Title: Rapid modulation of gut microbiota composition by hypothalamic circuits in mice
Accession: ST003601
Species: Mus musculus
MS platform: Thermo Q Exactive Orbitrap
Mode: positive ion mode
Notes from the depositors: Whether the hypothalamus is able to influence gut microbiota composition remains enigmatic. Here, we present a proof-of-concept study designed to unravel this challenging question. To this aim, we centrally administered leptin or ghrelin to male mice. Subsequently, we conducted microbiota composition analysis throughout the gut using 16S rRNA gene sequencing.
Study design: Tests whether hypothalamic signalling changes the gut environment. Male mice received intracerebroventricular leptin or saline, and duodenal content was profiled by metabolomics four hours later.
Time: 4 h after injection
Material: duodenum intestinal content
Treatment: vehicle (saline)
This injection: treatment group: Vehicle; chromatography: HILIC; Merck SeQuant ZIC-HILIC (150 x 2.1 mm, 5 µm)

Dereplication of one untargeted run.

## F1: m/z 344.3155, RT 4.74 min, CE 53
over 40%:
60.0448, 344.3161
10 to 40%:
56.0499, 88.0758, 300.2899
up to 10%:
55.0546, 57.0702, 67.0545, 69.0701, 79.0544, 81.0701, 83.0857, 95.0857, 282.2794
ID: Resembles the [M+H]+ spectrum of Cer 20:0;O3 (m/z 360.3108); the precursor differs by -O. Formula C20H41NO3, [M+H]+. The scaffold is a hypothesis.
Fragment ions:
- 55.0546: C4H7+
- 56.0499: C3H6N+
- 57.0702: C4H9+
- 60.0448: C2H6NO+
- 67.0545: C5H7+
- 69.0701: C5H9+
- 79.0544: C6H7+
- 81.0701: C6H9+
- 83.0857: C6H11+
- 95.0857: C7H11+
- 282.2794: C18H36NO+ (C2H6O2 lost)
- 300.2899: C18H38NO2+ (C2H4O lost)
- 344.3161: C20H42NO3+ precursor

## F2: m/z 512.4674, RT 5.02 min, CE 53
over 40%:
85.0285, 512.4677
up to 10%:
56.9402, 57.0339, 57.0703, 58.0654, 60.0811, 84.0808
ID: The ion is C31H62NO4+. Likely class: Fatty Acyls.
Fragment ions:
- 57.0339: C3H5O+
- 60.0811: C3H10N+
- 84.0808: C5H10N+
- 85.0285: C4H5O2+
- 512.4677: C31H62NO4+ precursor

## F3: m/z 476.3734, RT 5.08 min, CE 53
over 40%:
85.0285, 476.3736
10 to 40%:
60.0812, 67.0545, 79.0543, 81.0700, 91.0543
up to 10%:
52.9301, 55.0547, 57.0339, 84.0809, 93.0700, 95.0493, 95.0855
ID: The ion is C29H50NO4+.
Fragment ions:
- 55.0547: C4H7+
- 57.0339: C3H5O+
- 60.0812: C3H10N+
- 67.0545: C5H7+
- 79.0543: C6H7+
- 81.0700: C6H9+
- 84.0809: C5H10N+
- 85.0285: C4H5O2+
- 91.0543: C7H7+
- 93.0700: C7H9+
- 95.0493: C6H7O+
- 95.0855: C7H11+
- 476.3736: C29H50NO4+ precursor

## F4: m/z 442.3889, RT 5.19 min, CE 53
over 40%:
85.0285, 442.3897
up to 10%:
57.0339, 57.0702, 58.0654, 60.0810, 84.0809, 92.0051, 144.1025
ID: The ion is C26H52NO4+. Likely class: Fatty Acyls.
Fragment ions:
- 57.0339: C3H5O+
- 60.0810: C3H10N+
- 85.0285: C4H5O2+
- 442.3897: C26H52NO4+ precursor

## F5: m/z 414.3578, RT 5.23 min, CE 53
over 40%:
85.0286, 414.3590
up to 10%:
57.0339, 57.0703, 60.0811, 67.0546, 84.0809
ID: The ion is C24H48NO4+.
Fragment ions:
- 57.0339: C3H5O+
- 60.0811: C3H10N+
- 85.0286: C4H5O2+
- 414.3590: C24H48NO4+ precursor

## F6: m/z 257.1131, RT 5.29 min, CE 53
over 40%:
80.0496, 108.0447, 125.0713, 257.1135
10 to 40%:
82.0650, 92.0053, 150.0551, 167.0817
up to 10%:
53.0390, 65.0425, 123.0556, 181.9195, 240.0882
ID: Ion C11H17N2O5+, likely [M+H]+ of C11H16N2O5; structure open.
Chance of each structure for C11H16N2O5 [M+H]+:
- 1-(beta-Ribofuranosyl)-1,4-dihydronicotinamide, NC(=O)C1=CN(C2OC(CO)C(O)C2O)C=CC1: 0.28
- none of these: 0.72
Fragment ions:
- 53.0390: C4H5+
- 80.0496: C5H6N+ (C6H11NO5 lost)
- 82.0650: C5H8N+ (C6H9NO5 lost)
- 108.0447: C6H6NO+ (C5H11NO4 lost)
- 123.0556: C6H7N2O+ (C5H10O4 lost)
- 125.0713: C6H9N2O+ (C5H8O4 lost)
- 150.0551: C8H8NO2+ (C3H9NO3 lost)
- 167.0817: C8H11N2O2+ (C3H6O3 lost)
- 257.1135: C11H17N2O5+ precursor

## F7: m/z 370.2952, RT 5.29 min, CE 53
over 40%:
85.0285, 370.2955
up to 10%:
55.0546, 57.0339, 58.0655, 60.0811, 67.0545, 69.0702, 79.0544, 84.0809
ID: Lipid: CAR 14:1 (C21H39NO4, [M+H]+). The chain is known only by its carbons and double bonds.
Fragment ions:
- 57.0339: C3H5O+
- 60.0811: C3H10N+
- 85.0285: C4H5O2+
- 370.2955: C21H40NO4+ precursor

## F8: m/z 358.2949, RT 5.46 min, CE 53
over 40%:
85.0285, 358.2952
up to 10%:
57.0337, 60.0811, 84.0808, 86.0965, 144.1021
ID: The ion is C20H40NO4+. Likely class: Fatty Acyls.
Fragment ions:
- 57.0337: C3H5O+
- 60.0811: C3H10N+
- 85.0285: C4H5O2+
- 358.2952: C20H40NO4+ precursor

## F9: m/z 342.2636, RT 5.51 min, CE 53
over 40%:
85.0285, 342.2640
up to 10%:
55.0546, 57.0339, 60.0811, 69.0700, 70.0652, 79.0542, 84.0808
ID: The ion is C19H36NO4+.
Fragment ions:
- 55.0546: C4H7+
- 57.0339: C3H5O+
- 60.0811: C3H10N+
- 70.0652: C4H8N+
- 85.0285: C4H5O2+
- 342.2640: C19H36NO4+ precursor

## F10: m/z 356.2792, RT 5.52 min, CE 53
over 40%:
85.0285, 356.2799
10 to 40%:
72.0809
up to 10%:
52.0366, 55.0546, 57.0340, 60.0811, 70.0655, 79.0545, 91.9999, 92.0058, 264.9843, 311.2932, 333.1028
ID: The ion is C20H38NO4+. Likely class: Fatty Acyls.
Fragment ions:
- 57.0340: C3H5O+
- 60.0811: C3H10N+
- 70.0655: C4H8N+
- 72.0809: C4H10N+
- 85.0285: C4H5O2+
- 356.2799: C20H38NO4+ precursor

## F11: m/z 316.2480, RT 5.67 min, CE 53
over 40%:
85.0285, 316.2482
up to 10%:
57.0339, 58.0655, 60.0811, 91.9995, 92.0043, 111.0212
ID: The ion is C17H34NO4+. Likely class: Fatty Acyls.
Fragment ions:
- 57.0339: C3H5O+
- 60.0811: C3H10N+
- 85.0285: C4H5O2+
- 316.2482: C17H34NO4+ precursor

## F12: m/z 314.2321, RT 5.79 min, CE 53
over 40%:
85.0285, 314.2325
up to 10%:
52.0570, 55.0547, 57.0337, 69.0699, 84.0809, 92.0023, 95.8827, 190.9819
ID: The ion is C17H32NO4+.
Fragment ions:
- 55.0547: C4H7+
- 57.0337: C3H5O+
- 69.0699: C5H9+
- 84.0809: C5H10N+
- 85.0285: C4H5O2+
- 314.2325: C17H32NO4+ precursor

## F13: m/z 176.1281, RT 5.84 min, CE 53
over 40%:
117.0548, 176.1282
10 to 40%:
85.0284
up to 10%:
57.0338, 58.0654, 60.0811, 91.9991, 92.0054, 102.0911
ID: Ion C8H18NO3+, likely [M]+ of C8H18NO3; structure open.
Chance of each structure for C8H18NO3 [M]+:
- [(2R)-2-hydroxy-4-methoxy-4-oxobutyl]-trimethylazanium, COC(=O)CC(O)C[N+](C)(C)C: 0.49
- none of these: 0.51
Fragment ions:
- 57.0338: C3H5O+ (C5H13NO2 lost)
- 58.0654: C3H8N+ (C5H10O3 lost)
- 60.0811: C3H10N+ (C5H8O3 lost)
- 85.0284: C4H5O2+ (C4H13NO lost)
- 102.0911: C5H12NO+ (C3H6O2 lost)
- 117.0548: C5H9O3+ (C3H9N lost)
- 176.1282: C8H18NO3+ precursor

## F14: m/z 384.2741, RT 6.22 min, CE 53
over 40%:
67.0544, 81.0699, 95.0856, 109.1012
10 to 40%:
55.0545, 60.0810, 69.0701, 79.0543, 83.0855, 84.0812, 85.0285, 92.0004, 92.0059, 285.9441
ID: Ion formula probably C21H38NO5+.
Fragment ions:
- 55.0545: C4H7+
- 60.0810: C3H10N+
- 67.0544: C5H7+
- 69.0701: C5H9+
- 79.0543: C6H7+
- 81.0699: C6H9+
- 83.0855: C6H11+
- 84.0812: C5H10N+
- 85.0285: C4H5O2+
- 95.0856: C7H11+
- 109.1012: C8H13+

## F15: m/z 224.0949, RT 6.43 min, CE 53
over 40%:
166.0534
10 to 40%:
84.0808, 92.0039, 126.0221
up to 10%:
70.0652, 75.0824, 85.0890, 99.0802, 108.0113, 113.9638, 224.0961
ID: Level 4: C8H17NO4S | [M+H]+.
Fragment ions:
- 70.0652: C4H8N+ (C4H10O4S lost)
- 84.0808: C5H10N+ (C3H8O4S lost)
- 108.0113: C2H6NO2S+ (C6H12O2 lost)
- 126.0221: C2H8NO3S+ (C6H10O lost)
- 166.0534: C5H12NO3S+ (C3H6O lost)
- 224.0961: C8H18NO4S+ precursor

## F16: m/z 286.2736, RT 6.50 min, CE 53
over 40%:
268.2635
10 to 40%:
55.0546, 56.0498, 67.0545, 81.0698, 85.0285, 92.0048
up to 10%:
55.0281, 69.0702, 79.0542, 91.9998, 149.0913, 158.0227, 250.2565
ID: Ion C17H36NO2+, likely [M+H]+ of C17H35NO2; structure open.
Chance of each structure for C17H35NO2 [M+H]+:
- CCCCCCCCCCCC1CCC(O)C(CO)N1 (in silico): 0.10
- none of these: 0.90
Fragment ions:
- 55.0546: C4H7+
- 56.0498: C3H6N+
- 67.0545: C5H7+
- 69.0702: C5H9+
- 79.0542: C6H7+
- 81.0698: C6H9+
- 85.0285: C4H5O2+
- 268.2635: C17H34NO+ (H2O lost)

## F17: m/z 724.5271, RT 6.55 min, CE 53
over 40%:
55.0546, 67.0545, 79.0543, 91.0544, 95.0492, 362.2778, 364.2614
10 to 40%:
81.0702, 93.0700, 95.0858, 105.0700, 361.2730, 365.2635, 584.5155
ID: The ion is C41H75NO7P+. Likely class: Glycerophospholipids.
Fragment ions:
- 55.0546: C4H7+
- 67.0545: C5H7+
- 79.0543: C6H7+
- 81.0702: C6H9+
- 91.0544: C7H7+
- 93.0700: C7H9+
- 95.0492: C6H7O+
- 95.0858: C7H11+
- 105.0700: C8H9+
- 364.2614: C18H39NO4P+
- 584.5155: C39H68O3+•

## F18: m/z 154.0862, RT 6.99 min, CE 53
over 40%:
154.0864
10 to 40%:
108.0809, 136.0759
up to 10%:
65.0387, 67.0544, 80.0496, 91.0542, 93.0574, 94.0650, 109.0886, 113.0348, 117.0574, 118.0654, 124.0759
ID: Level 3: related to the [M+H]+ ion of 4-Aminophenylacetic acid, Nc1ccc(CC(=O)O)cc1, with +H2 (+2.0157 Da). Formula C8H11NO2, [M+H]+. The formula is firmer than the structure.
Fragment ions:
- 65.0387: C5H5+ (C3H7NO2 lost)
- 67.0544: C5H7+ (C3H5NO2 lost)
- 80.0496: C5H6N+ (C3H6O2 lost)
- 94.0650: C6H8N+ (C2H4O2 lost)
- 108.0809: C7H10N+ (CH2O2 lost)
- 124.0759: C7H10NO+ (CH2O lost)
- 136.0759: C8H10NO+ (H2O lost)
- 154.0864: C8H12NO2+ precursor

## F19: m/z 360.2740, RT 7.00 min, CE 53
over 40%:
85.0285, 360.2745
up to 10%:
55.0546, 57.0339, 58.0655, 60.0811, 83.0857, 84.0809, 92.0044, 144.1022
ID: acylcarnitine; CAR 12:0;O; C19H37NO5; [M+H]+. The places of the oxygens and of any double bond are not determined.
Fragment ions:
- 55.0546: C4H7+
- 57.0339: C3H5O+
- 60.0811: C3H10N+
- 85.0285: C4H5O2+
- 360.2745: C19H38NO5+ precursor

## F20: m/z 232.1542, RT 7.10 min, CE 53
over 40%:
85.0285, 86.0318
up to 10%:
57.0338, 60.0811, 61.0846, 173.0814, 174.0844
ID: C11H21NO4, seen as [M+H]+: CAR 4:0. The spectrum gives chain length, not branching or attachment site.
Fragment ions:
- 57.0338: C3H5O+ (C8H17NO3 lost)
- 60.0811: C3H10N+ (C8H12O4 lost)
- 85.0285: C4H5O2+ (C7H17NO2 lost)

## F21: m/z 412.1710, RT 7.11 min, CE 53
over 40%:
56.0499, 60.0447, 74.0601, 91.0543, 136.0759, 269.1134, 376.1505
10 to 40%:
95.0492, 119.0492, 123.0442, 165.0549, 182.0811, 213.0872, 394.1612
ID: Ion C18H26N3O8+, likely [M+H]+ of C18H25N3O8; structure open.
Chance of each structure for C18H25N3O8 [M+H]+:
- CC(=O)NC(C(=O)NC(CO)C(=O)NC(Cc1ccc(O)cc1)C(=O)O)C(C)O (in silico): 0.21
- none of these: 0.79
Fragment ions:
- 56.0499: C3H6N+
- 60.0447: C2H6NO+
- 74.0601: C3H8NO+
- 91.0543: C7H7+
- 95.0492: C6H7O+
- 119.0492: C8H7O+
- 123.0442: C7H7O2+
- 136.0759: C8H10NO+
- 165.0549: C9H9O3+
- 182.0811: C9H12NO3+
- 213.0872: C9H13N2O4+ (C9H13NO4 lost)
- 269.1134: C12H17N2O5+ (C6H9NO3 lost)
- 376.1505: C18H22N3O6+ (2 H2O lost)
- 394.1612: C18H24N3O7+ (H2O lost)

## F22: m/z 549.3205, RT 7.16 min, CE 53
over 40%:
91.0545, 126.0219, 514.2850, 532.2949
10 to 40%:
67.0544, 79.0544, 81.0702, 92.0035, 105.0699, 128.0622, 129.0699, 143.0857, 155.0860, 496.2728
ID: Ion formula probably C26H49N2O8S+. This ion alone may not settle the call.
Fragment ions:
- 67.0544: C5H7+
- 79.0544: C6H7+
- 81.0702: C6H9+
- 91.0545: C7H7+
- 105.0699: C8H9+
- 126.0219: C2H8NO3S+
- 128.0622: C10H8+•
- 129.0699: C10H9+
- 143.0857: C11H11+
- 155.0860: C12H11+
- 496.2728: C26H42NO6S+ (2 H2O + NH3 lost)
- 514.2850: C26H44NO7S+ (H2O + NH3 lost)
- 532.2949: C26H46NO8S+ (NH3 lost)

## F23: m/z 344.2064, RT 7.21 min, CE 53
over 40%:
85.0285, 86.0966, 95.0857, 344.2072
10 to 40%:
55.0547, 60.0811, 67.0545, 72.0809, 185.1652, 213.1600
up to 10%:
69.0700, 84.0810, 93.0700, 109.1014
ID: acylcarnitine; CAR 10:2;O2; C17H29NO6; [M+H]+. The places of the oxygens and of any double bond are not determined.
Fragment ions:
- 55.0547: C4H7+
- 60.0811: C3H10N+
- 67.0545: C5H7+
- 69.0700: C5H9+
- 72.0809: C4H10N+
- 84.0810: C5H10N+
- 85.0285: C4H5O2+
- 86.0966: C5H12N+
- 93.0700: C7H9+
- 95.0857: C7H11+
- 109.1014: C8H13+
- 344.2072: C17H30NO6+ precursor

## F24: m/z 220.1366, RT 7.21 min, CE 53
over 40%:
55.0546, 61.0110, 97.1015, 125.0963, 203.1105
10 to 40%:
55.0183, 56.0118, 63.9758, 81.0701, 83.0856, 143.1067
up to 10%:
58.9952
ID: The ion is C10H22NO2S+.
Fragment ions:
- 55.0183: C3H3O+ (C7H19NOS lost)
- 55.0546: C4H7+ (C6H15NO2S lost)
- 58.9952: C2H3S+ (C8H19NO2 lost)
- 61.0110: C2H5S+ (C8H17NO2 lost)
- 81.0701: C6H9+ (C4H13NO2S lost)
- 83.0856: C6H11+ (C4H11NO2S lost)
- 97.1015: C7H13+ (C3H9NO2S lost)
- 125.0963: C8H13O+ (C2H9NOS lost)
- 143.1067: C8H15O2+ (C2H7NS lost)
- 203.1105: C10H19O2S+ (NH3 lost)

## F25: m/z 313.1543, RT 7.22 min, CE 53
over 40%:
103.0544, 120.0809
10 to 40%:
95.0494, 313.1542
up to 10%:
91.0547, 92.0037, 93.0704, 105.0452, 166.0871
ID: Neutral formula C18H20N2O3 ([M+H]+); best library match Phe-Phe, SMILES NC(Cc1ccccc1)C(=O)NC(Cc1ccccc1)C(=O)O. Regioisomers cannot be ruled out by MS2.
Fragment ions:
- 91.0547: C7H7+ benzyl/tropylium
- 93.0704: C7H9+
- 95.0494: C6H7O+
- 103.0544: C8H7+
- 120.0809: C8H10N+ phenylalanine immonium
- 313.1542: C18H21N2O3+ precursor

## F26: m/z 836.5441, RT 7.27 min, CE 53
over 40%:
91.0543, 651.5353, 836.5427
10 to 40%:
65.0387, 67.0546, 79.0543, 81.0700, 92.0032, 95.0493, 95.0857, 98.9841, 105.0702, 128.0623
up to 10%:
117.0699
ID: PS 40:6, C46H78NO10P, [M+H]+; phosphatidylserine by its class-specific fragments.
Fragment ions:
- 65.0387: C5H5+
- 67.0546: C5H7+
- 79.0543: C6H7+
- 81.0700: C6H9+
- 91.0543: C7H7+
- 95.0493: C6H7O+
- 95.0857: C7H11+
- 98.9841: H4O4P+
- 105.0702: C8H9+
- 117.0699: C9H9+
- 651.5353: C43H71O4+ (C3H8NO6P lost)
- 836.5427: C46H79NO10P+ precursor

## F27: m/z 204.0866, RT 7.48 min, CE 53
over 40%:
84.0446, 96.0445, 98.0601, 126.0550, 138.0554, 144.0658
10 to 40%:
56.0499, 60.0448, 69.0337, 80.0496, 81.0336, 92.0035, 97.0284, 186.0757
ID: The ion is C8H14NO5+. Likely class: Organooxygen compounds.
Fragment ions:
- 56.0499: C3H6N+ (C5H8O5 lost)
- 60.0448: C2H6NO+ (C6H8O4 lost)
- 69.0337: C4H5O+ (C4H9NO4 lost)
- 80.0496: C5H6N+ (C3H8O5 lost)
- 81.0336: C5H5O+ (C3H9NO4 lost)
- 84.0446: C4H6NO+ (C4H8O4 lost)
- 96.0445: C5H6NO+ (C3H8O4 lost)
- 97.0284: C5H5O2+ (C3H9NO3 lost)
- 98.0601: C5H8NO+ (C3H6O4 lost)
- 126.0550: C6H8NO2+ (C2H6O3 lost)
- 138.0554: C7H8NO2+ (CH6O3 lost)
- 144.0658: C6H10NO3+ (C2H4O2 lost)
- 186.0757: C8H12NO4+ (H2O lost)

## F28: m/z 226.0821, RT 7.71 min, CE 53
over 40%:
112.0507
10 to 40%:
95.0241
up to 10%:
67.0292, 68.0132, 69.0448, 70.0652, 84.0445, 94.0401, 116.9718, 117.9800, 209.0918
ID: The ion is C9H12N3O4+. Likely class: Diazines.
Fragment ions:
- 69.0448: C3H5N2+ (C6H7NO4 lost)
- 70.0652: C4H8N+ (C5H4N2O4 lost)
- 95.0241: C4H3N2O+ (C5H9NO3 lost)
- 112.0507: C4H6N3O+ (C5H6O3 lost)

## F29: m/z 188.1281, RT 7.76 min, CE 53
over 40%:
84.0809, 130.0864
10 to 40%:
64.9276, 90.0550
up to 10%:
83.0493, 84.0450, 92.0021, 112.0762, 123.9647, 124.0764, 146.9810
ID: Ion C9H18NO3+, likely [M+H]+ of C9H17NO3; structure open.
Chance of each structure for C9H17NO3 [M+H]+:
- CC(=O)CC(C)NC(C)(C)C(=O)O: 0.18
- CC(=O)CC(C)(C)NC(C)C(=O)O (in silico): 0.07
- none of these: 0.75
Fragment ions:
- 84.0809: C5H10N+ (C4H8O3 lost)
- 90.0550: C3H8NO2+ (C6H10O lost)
- 112.0762: C6H10NO+ (C3H8O2 lost)
- 130.0864: C6H12NO2+ (C3H6O lost)

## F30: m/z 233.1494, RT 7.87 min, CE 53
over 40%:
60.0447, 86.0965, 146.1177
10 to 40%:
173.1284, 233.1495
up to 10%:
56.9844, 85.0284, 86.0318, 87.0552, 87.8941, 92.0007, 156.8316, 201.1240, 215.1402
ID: Ion C10H21N2O4+, likely [M+H]+ of C10H20N2O4; structure open. Likely class: Carboxylic acids and derivatives.
Chance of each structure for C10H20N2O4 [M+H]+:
- CCC(C)C(NC(=O)C(N)CO)C(=O)OC (in silico): 0.12
- none of these: 0.88
Fragment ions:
- 60.0447: C2H6NO+ (C8H15NO3 lost)
- 85.0284: C4H5O2+ (C6H16N2O2 lost)
- 86.0965: C5H12N+ (C5H9NO4 lost)
- 146.1177: C7H16NO2+ (C3H5NO2 lost)
- 173.1284: C8H17N2O2+ (C2H4O2 lost)
- 201.1240: C9H17N2O3+ (CH4O lost)
- 233.1495: C10H21N2O4+ precursor

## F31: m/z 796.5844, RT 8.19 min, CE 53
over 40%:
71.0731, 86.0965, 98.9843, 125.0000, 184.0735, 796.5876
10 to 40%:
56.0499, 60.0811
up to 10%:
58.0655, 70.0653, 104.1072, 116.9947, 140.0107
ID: The ion is C45H83NO8P+. Likely class: Glycerophospholipids.
Fragment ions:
- 56.0499: C3H6N+
- 58.0655: C3H8N+
- 60.0811: C3H10N+
- 86.0965: C5H12N+
- 98.9843: H4O4P+
- 104.1072: C5H14NO+
- 125.0000: C2H6O4P+
- 184.0735: C5H15NO4P+
- 796.5876: C45H83NO8P+ precursor

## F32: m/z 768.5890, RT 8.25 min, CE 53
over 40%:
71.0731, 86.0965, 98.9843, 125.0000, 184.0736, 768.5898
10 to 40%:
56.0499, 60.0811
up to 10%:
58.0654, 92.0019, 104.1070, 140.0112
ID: ether phosphatidylcholine; PC O-36:4; C44H82NO7P; [M+H]+. Sum composition; the individual chains are not resolved.
Fragment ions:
- 56.0499: C3H6N+
- 58.0654: C3H8N+
- 60.0811: C3H10N+
- 86.0965: C5H12N+
- 98.9843: H4O4P+
- 104.1070: C5H14NO+
- 125.0000: C2H6O4P+
- 184.0736: C5H15NO4P+
- 768.5898: C44H83NO7P+ precursor

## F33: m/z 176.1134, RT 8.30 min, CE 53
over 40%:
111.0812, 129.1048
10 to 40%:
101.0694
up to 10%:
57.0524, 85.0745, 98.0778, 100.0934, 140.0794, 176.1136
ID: No annotation.
